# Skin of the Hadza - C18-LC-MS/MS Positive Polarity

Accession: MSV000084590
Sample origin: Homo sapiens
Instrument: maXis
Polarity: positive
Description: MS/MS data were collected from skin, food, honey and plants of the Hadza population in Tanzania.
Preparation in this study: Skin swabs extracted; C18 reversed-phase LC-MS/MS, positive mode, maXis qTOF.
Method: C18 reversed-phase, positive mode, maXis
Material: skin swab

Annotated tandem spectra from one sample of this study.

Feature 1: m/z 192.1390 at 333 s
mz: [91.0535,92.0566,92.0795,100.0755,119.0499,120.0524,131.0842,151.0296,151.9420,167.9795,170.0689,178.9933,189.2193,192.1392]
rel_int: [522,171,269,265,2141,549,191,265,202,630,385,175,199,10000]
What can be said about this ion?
C12H18NO+; most likely C12H17NO as [M+H]+. No structure assigned.
Candidates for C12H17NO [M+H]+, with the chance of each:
  DEET, CCN(CC)C(=O)c1cccc(C)c1, p=43%
  N,N-diethyl-2-methylbenzamide, CCN(CC)C(=O)c1ccccc1C, p=4%
  other, p=53%
Assigned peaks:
  192.1392 = C12H18NO+ precursor
  119.0499 = C8H7O+
  100.0755 = C5H10NO+
  91.0535 = C7H7+

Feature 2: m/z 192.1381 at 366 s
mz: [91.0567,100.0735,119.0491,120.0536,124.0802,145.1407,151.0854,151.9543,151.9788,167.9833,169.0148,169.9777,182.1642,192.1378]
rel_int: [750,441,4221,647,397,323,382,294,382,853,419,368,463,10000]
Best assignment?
Composition C12H18NO+; not identified further. Class: Benzene and substituted derivatives.
Assigned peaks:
  192.1378 = C12H18NO+ precursor
  119.0491 = C8H7O+

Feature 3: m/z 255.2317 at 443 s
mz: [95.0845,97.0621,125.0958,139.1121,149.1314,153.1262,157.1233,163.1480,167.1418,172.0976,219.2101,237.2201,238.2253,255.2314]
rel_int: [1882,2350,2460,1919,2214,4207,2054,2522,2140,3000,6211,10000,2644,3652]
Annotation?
Composition C16H31O2+; not identified further.
Assigned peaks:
  255.2314 = C16H31O2+ precursor
  237.2201 = C16H29O+
  219.2101 = C16H27+
  157.1233 = C9H17O2+
  139.1121 = C9H15O+
  125.0958 = C8H13O+
  95.0845 = C7H11+

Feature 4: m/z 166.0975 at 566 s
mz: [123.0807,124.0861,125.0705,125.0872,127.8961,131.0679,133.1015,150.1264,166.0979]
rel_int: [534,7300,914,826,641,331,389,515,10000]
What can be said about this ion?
C8H12N3O+; most likely C8H11N3O as [M+H]+. No structure assigned. Class: Organonitrogen compounds.
Candidates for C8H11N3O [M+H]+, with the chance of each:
  N-(4,6-dimethylpyrimidin-2-yl)acetamide, CC(=O)Nc1nc(C)cc(C)n1, p=5%
  N-(2,5-dimethylpyrimidin-4-yl)acetamide, CC(=O)Nc1nc(C)ncc1C (in silico), p=5%
  other, p=90%
Assigned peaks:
  166.0979 = C8H12N3O+ precursor
  125.0705 = C6H9N2O+
  124.0861 = C6H10N3+
